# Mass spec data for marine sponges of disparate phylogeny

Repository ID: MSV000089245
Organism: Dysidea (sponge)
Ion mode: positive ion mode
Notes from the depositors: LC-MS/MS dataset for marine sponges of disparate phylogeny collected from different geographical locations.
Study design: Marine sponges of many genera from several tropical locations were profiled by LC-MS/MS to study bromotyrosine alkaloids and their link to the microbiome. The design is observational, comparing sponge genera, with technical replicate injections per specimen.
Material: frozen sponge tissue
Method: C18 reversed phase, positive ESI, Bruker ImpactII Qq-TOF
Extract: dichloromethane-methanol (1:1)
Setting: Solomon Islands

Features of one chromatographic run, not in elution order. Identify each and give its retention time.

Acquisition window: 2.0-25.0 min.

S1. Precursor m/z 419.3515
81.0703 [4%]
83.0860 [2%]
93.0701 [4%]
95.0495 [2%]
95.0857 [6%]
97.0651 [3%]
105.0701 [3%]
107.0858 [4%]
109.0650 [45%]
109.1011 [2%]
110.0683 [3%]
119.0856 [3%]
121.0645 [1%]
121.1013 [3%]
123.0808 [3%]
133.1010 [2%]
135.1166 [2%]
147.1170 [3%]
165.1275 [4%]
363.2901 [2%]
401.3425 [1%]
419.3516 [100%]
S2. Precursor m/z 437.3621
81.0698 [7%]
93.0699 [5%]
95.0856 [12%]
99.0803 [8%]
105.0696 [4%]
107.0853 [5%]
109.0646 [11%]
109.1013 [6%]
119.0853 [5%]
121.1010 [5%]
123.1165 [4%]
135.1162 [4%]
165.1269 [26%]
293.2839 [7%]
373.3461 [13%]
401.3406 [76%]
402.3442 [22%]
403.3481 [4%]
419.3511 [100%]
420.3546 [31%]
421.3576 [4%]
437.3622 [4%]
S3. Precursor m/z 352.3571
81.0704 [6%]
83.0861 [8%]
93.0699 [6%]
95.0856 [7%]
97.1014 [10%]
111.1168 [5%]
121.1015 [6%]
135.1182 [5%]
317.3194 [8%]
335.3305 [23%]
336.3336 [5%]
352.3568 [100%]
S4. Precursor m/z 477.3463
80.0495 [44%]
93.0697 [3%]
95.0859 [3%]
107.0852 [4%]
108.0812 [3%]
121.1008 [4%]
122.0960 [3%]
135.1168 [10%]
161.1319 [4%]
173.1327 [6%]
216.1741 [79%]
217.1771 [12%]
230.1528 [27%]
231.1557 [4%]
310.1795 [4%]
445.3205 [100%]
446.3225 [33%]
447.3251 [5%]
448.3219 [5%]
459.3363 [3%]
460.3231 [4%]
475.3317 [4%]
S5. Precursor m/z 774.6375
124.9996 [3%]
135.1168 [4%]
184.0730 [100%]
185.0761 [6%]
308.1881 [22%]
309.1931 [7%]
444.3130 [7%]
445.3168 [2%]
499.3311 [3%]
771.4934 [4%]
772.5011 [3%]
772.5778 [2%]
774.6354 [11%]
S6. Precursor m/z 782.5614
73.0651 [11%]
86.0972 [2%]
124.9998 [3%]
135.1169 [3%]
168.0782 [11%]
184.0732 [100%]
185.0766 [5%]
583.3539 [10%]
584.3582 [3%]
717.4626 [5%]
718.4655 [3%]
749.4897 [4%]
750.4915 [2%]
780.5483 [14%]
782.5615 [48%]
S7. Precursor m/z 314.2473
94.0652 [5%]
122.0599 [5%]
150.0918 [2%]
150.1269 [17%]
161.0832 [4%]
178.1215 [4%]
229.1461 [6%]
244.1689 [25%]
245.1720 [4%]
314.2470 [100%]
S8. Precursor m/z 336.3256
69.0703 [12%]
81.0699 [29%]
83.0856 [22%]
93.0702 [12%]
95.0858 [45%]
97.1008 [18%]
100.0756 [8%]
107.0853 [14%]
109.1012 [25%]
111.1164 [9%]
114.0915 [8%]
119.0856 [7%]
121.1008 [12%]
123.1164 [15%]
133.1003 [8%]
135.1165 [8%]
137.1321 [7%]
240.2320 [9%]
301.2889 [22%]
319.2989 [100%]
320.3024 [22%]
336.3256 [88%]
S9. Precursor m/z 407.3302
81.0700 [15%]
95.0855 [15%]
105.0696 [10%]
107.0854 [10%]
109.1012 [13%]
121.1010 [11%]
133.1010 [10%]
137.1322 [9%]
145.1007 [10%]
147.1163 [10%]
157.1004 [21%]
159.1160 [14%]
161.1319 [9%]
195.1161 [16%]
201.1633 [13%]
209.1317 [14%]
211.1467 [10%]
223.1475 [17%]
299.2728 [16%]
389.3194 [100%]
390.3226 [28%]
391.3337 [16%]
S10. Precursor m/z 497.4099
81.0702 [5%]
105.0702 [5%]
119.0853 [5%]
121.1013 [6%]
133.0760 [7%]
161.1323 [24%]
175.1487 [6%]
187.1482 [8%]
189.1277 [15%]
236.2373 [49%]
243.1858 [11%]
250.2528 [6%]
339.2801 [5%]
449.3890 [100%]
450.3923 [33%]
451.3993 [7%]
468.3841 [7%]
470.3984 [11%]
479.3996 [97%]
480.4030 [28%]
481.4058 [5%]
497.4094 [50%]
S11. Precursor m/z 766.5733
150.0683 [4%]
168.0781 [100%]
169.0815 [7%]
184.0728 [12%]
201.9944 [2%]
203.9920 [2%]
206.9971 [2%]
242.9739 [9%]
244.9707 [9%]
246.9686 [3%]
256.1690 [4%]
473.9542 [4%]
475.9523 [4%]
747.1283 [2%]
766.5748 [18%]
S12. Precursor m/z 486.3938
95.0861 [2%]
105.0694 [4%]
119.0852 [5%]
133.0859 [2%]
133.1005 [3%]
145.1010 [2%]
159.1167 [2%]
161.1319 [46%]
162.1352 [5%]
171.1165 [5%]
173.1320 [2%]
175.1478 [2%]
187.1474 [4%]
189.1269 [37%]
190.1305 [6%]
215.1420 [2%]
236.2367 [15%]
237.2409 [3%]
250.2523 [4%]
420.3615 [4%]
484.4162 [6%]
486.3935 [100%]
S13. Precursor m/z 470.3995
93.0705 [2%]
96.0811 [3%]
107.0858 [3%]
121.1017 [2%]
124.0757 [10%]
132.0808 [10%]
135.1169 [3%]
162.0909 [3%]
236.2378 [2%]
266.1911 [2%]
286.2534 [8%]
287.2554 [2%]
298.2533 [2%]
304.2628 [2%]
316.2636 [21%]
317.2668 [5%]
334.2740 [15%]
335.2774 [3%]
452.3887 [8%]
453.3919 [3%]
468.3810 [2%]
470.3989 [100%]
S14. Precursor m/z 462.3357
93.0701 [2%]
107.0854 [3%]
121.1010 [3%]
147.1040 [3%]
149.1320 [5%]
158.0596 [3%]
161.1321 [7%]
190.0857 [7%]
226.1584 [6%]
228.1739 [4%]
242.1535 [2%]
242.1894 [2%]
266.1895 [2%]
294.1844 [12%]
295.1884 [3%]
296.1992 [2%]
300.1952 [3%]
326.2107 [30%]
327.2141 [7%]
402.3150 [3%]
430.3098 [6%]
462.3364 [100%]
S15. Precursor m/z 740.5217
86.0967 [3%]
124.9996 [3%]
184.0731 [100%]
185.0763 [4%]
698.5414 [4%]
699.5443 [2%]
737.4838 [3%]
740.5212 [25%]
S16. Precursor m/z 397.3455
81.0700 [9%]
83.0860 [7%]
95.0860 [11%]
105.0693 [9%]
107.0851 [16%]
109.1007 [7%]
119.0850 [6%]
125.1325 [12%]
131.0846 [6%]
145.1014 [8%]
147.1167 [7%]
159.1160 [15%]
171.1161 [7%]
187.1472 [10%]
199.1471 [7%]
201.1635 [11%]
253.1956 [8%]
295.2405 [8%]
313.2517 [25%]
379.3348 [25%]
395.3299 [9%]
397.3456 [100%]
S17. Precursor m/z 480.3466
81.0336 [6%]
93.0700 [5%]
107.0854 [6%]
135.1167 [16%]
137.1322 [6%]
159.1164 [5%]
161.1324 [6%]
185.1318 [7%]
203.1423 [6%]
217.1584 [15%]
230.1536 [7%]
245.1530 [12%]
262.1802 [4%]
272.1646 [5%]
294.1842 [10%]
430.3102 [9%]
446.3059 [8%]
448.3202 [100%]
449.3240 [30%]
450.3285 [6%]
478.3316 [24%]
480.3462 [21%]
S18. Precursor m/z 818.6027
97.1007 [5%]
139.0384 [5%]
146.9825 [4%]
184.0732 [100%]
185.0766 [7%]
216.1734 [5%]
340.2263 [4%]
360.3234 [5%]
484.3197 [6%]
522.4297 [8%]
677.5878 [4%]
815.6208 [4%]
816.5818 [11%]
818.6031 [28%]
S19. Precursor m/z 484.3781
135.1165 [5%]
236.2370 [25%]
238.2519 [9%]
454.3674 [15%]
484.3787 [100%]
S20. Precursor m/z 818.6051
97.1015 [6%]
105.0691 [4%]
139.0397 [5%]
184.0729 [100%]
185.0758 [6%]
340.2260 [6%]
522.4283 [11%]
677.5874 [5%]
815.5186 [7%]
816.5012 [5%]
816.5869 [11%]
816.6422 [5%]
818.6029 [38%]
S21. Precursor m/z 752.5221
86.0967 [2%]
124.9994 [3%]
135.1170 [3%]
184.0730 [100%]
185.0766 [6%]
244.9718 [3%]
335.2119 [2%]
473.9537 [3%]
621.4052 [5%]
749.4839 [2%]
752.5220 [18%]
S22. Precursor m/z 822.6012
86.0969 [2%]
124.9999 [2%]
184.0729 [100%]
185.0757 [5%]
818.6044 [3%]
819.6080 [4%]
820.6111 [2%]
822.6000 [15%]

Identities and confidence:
S1 (419.3515): The ion is C27H47O3+. It comes off at 1058 s.
Assigned peaks: 81.0703 = C6H9+ | 83.0860 = C6H11+ | 93.0701 = C7H9+ | 95.0495 = C6H7O+ | 95.0857 = C7H11+ | 97.0651 = C6H9O+ | 105.0701 = C8H9+ | 107.0858 = C8H11+ | 109.0650 = C7H9O+ | 109.1011 = C8H13+ | 119.0856 = C9H11+ | 123.0808 = C8H11O+ | 133.1010 = C10H13+ | 147.1170 = C11H15+ | 165.1275 = C11H17O+ | 363.2901 = C23H39O3+ (loss of C4H8) | 419.3516 = C27H47O3+ (precursor)
S2 (437.3621): C27H49O4+; most likely C27H48O4 as [M+H]+. No structure assigned. It comes off at 947 s.
Assigned peaks: 81.0698 = C6H9+ | 93.0699 = C7H9+ | 95.0856 = C7H11+ | 99.0803 = C6H11O+ | 105.0696 = C8H9+ | 107.0853 = C8H11+ | 109.0646 = C7H9O+ | 109.1013 = C8H13+ | 119.0853 = C9H11+ | 165.1269 = C11H17O+ | 293.2839 = C20H37O+ | 373.3461 = C26H45O+ (loss of CH2O2 + H2O) | 401.3406 = C27H45O2+ (loss of 2 H2O) | 419.3511 = C27H47O3+ (loss of H2O) | 437.3622 = C27H49O4+ (precursor)
S3 (352.3571): The ion is C23H46NO+. It comes off at 1046 s.
Assigned peaks: 81.0704 = C6H9+ | 83.0861 = C6H11+ | 93.0699 = C7H9+ | 95.0856 = C7H11+ | 97.1014 = C7H13+ | 111.1168 = C8H15+ | 317.3194 = C23H41+ (loss of H2O + NH3) | 335.3305 = C23H43O+ (loss of NH3) | 352.3568 = C23H46NO+ (precursor)
S4 (477.3463): The ion is C31H45N2O2+. It comes off at 907 s.
Assigned peaks: 80.0495 = C5H6N+ | 107.0852 = C8H11+ | 173.1327 = C13H17+ | 216.1741 = C15H22N+ | 230.1528 = C15H20NO+ | 445.3205 = C30H41N2O+ (loss of CH4O) | 448.3219 = C30H42NO2+ (loss of CH3N)
S5 (774.6375): Level 3: PC O-36:1 | C44H88NO7P | [M+H]+. Only the total of carbons and double bonds is known. It comes off at 1042 s.
Assigned peaks: 184.0730 = C5H15NO4P+ | 774.6354 = C44H89NO7P+ (precursor)
S6 (782.5614): Level 3: C42H82NO8P | [M+Na]+ | PC 34:1 or isomer. Only the total of carbons and double bonds is known. Class: phosphatidylcholine. It comes off at 1072 s.
S7 (314.2473): C21H32NO+; most likely C21H31NO as [M+H]+. No structure assigned. It comes off at 917 s.
Assigned peaks: 94.0652 = C6H8N+ | 122.0599 = C7H8NO+ | 150.0918 = C9H12NO+ | 150.1269 = C10H16N+ | 161.0832 = C10H11NO+• | 178.1215 = C11H16NO+ | 229.1461 = C15H19NO+• | 244.1689 = C16H22NO+ (loss of C5H10) | 314.2470 = C21H32NO+ (precursor)
Ranked candidates for C21H31NO [M+H]+: 13% CCCCCc1cc(N)c2c(c1)OC(C)(C)C1CCC(C)=CC21 | 87% other
S8 (336.3256): The ion is C22H42NO+. It comes off at 952 s.
Assigned peaks: 69.0703 = C5H9+ | 81.0699 = C6H9+ | 83.0856 = C6H11+ | 93.0702 = C7H9+ | 95.0858 = C7H11+ | 97.1008 = C7H13+ | 100.0756 = C5H10NO+ | 107.0853 = C8H11+ | 109.1012 = C8H13+ | 111.1164 = C8H15+ | 114.0915 = C6H12NO+ | 119.0856 = C9H11+ | 123.1164 = C9H15+ | 133.1003 = C10H13+ | 137.1321 = C10H17+ | 240.2320 = C15H30NO+ (loss of C7H12) | 301.2889 = C22H37+ (loss of H2O + NH3) | 319.2989 = C22H39O+ (loss of NH3) | 336.3256 = C22H42NO+ (precursor)
S9 (407.3302): Tentative composition C29H43O+. It comes off at 950 s.
Assigned peaks: 81.0700 = C6H9+ | 95.0855 = C7H11+ | 105.0696 = C8H9+ | 107.0854 = C8H11+ | 109.1012 = C8H13+ | 133.1010 = C10H13+ | 137.1322 = C10H17+ | 145.1007 = C11H13+ | 147.1163 = C11H15+ | 157.1004 = C12H13+ | 159.1160 = C12H15+ | 161.1319 = C12H17+ | 195.1161 = C15H15+ | 201.1633 = C15H21+ | 209.1317 = C16H17+ | 211.1467 = C16H19+ | 223.1475 = C17H19+ | 299.2728 = C22H35+ | 389.3194 = C29H41+ (loss of H2O)
S10 (497.4099): Tentative composition C32H53N2O2+. It comes off at 1076 s.
Assigned peaks: 81.0702 = C6H9+ | 105.0702 = C8H9+ | 119.0853 = C9H11+ | 133.0760 = C8H9N2+ | 161.1323 = C12H17+ | 175.1487 = C13H19+ | 187.1482 = C14H19+ | 189.1277 = C13H17O+ | 236.2373 = C16H30N+ | 243.1858 = C16H23N2+ | 250.2528 = C17H32N+ | 339.2801 = C23H35N2+ | 449.3890 = C31H49N2+ (loss of CH4O2) | 468.3841 = C31H50NO2+ (loss of CH3N) | 470.3984 = C31H52NO2+ (loss of HCN) | 479.3996 = C32H51N2O+ (loss of H2O) | 497.4094 = C32H53N2O2+ (precursor)
S11 (766.5733): The ion is C44H81NO7P+. Likely class: Glycerophospholipids. It comes off at 969 s.
Assigned peaks: 168.0781 = C5H15NO3P+ | 184.0728 = C5H15NO4P+ | 766.5748 = C44H81NO7P+ (precursor)
S12 (486.3938): Tentative composition C31H52NO3+. It comes off at 939 s.
Assigned peaks: 95.0861 = C7H11+ | 105.0694 = C8H9+ | 119.0852 = C9H11+ | 133.1005 = C10H13+ | 145.1010 = C11H13+ | 159.1167 = C12H15+ | 161.1319 = C12H17+ | 171.1165 = C13H15+ | 173.1320 = C13H17+ | 187.1474 = C14H19+ | 189.1269 = C13H17O+ | 215.1420 = C15H19O+ | 236.2367 = C16H30N+ | 250.2523 = C17H32N+ | 420.3615 = C30H46N+ (loss of CH6O3) | 486.3935 = C31H52NO3+ (precursor)
S13 (470.3995): Formula C31H51NO2 ([M+H]+), rings plus double bonds: 7. No structure assigned. It comes off at 1076 s.
Assigned peaks: 93.0705 = C7H9+ | 96.0811 = C6H10N+ | 107.0858 = C8H11+ | 124.0757 = C7H10NO+ | 132.0808 = C9H10N+ | 162.0909 = C10H12NO+ | 236.2378 = C16H30N+ | 286.2534 = C20H32N+ | 298.2533 = C21H32N+ | 304.2628 = C20H34NO+ | 316.2636 = C21H34NO+ | 334.2740 = C21H36NO2+ | 452.3887 = C31H50NO+ (loss of H2O) | 470.3989 = C31H52NO2+ (precursor)
S14 (462.3357): C31H44NO2+; most likely C31H43NO2 as [M+H]+. No structure assigned. It comes off at 1009 s.
Assigned peaks: 93.0701 = C7H9+ | 107.0854 = C8H11+ | 149.1320 = C11H17+ | 158.0596 = C10H8NO+ | 161.1321 = C12H17+ | 190.0857 = C11H12NO2+ | 226.1584 = C16H20N+ | 228.1739 = C16H22N+ | 242.1535 = C16H20NO+ | 242.1894 = C17H24N+ | 266.1895 = C19H24N+ | 294.1844 = C20H24NO+ | 296.1992 = C20H26NO+ | 300.1952 = C19H26NO2+ | 326.2107 = C21H28NO2+ | 402.3150 = C29H40N+ (loss of C2H4O2) | 430.3098 = C30H40NO+ (loss of CH4O) | 462.3364 = C31H44NO2+ (precursor)
S15 (740.5217): The ion is C41H75NO8P+. Likely class: Glycerophospholipids. It comes off at 1038 s.
Assigned peaks: 184.0731 = C5H15NO4P+ | 740.5212 = C41H75NO8P+ (precursor)
S16 (397.3455): C28H45O+; most likely C28H44O as [M+H]+. No structure assigned. It comes off at 939 s.
Assigned peaks: 81.0700 = C6H9+ | 83.0860 = C6H11+ | 95.0860 = C7H11+ | 105.0693 = C8H9+ | 107.0851 = C8H11+ | 109.1007 = C8H13+ | 119.0850 = C9H11+ | 125.1325 = C9H17+ | 131.0846 = C10H11+ | 145.1014 = C11H13+ | 147.1167 = C11H15+ | 159.1160 = C12H15+ | 171.1161 = C13H15+ | 187.1472 = C14H19+ | 199.1471 = C15H19+ | 201.1635 = C15H21+ | 253.1956 = C19H25+ | 295.2405 = C22H31+ | 313.2517 = C22H33O+ (loss of C6H12) | 379.3348 = C28H43+ (loss of H2O) | 397.3456 = C28H45O+ (precursor)
Ranked candidates for C28H44O [M+H]+: 21% Ergosterol, CC(C)C(C)C=CC(C)C1CCC2C3=CC=C4CC(O)CCC4(C)C3CCC21C | 4% Vitamin D2, C=C1CCC(O)CC1=CC=C1CCCC2(C)C1CCC2C(C)C=CC(C)C(C)C | 75% other
S17 (480.3466): C31H46NO3+; most likely C31H45NO3 as [M+H]+. No structure assigned. It comes off at 1006 s.
Assigned peaks: 81.0336 = C5H5O+ | 93.0700 = C7H9+ | 107.0854 = C8H11+ | 137.1322 = C10H17+ | 159.1164 = C12H15+ | 161.1324 = C12H17+ | 185.1318 = C14H17+ | 203.1423 = C14H19O+ | 217.1584 = C15H21O+ | 230.1536 = C15H20NO+ | 245.1530 = C16H21O2+ | 262.1802 = C16H24NO2+ | 272.1646 = C17H22NO2+ | 294.1842 = C20H24NO+ | 430.3102 = C30H40NO+ (loss of CH6O2) | 446.3059 = C30H40NO2+ (loss of CH6O) | 448.3202 = C30H42NO2+ (loss of CH4O) | 480.3462 = C31H46NO3+ (precursor)
S18 (818.6027): Lipid PC O-40:7 (C48H84NO7P, [M+H]+); chains and positions are not fixed. It comes off at 1021 s.
Assigned peaks: 97.1007 = C7H13+ | 139.0384 = C7H7O3+ | 184.0732 = C5H15NO4P+ | 216.1734 = C15H22N+ | 340.2263 = C22H30NO2+ | 484.3197 = C26H47NO5P+ | 677.5878 = C46H77O3+ | 818.6031 = C48H85NO7P+ (precursor)
S19 (484.3781): The ion is C31H50NO3+. It comes off at 1040 s.
Assigned peaks: 236.2370 = C16H30N+ | 238.2519 = C16H32N+ | 454.3674 = C30H48NO2+ (loss of CH2O) | 484.3787 = C31H50NO3+ (precursor)
S20 (818.6051): The ion is C48H85NO7P+. Likely class: Glycerophospholipids. It comes off at 994 s.
Assigned peaks: 97.1015 = C7H13+ | 105.0691 = C8H9+ | 139.0397 = C7H7O3+ | 184.0729 = C5H15NO4P+ | 340.2260 = C22H30NO2+ | 677.5874 = C46H77O3+ | 818.6029 = C48H85NO7P+ (precursor)
S21 (752.5221): phosphatidylcholine; PC 34:5; C42H74NO8P; [M+H]+. It comes off at 1027 s.
Assigned peaks: 184.0730 = C5H15NO4P+ | 621.4052 = C39H58O4P+ | 752.5220 = C42H75NO8P+ (precursor)
S22 (822.6012): The ion is C47H85NO8P+. Likely class: Glycerophospholipids. It comes off at 1057 s.
Assigned peaks: 184.0729 = C5H15NO4P+ | 822.6000 = C47H85NO8P+ (precursor)
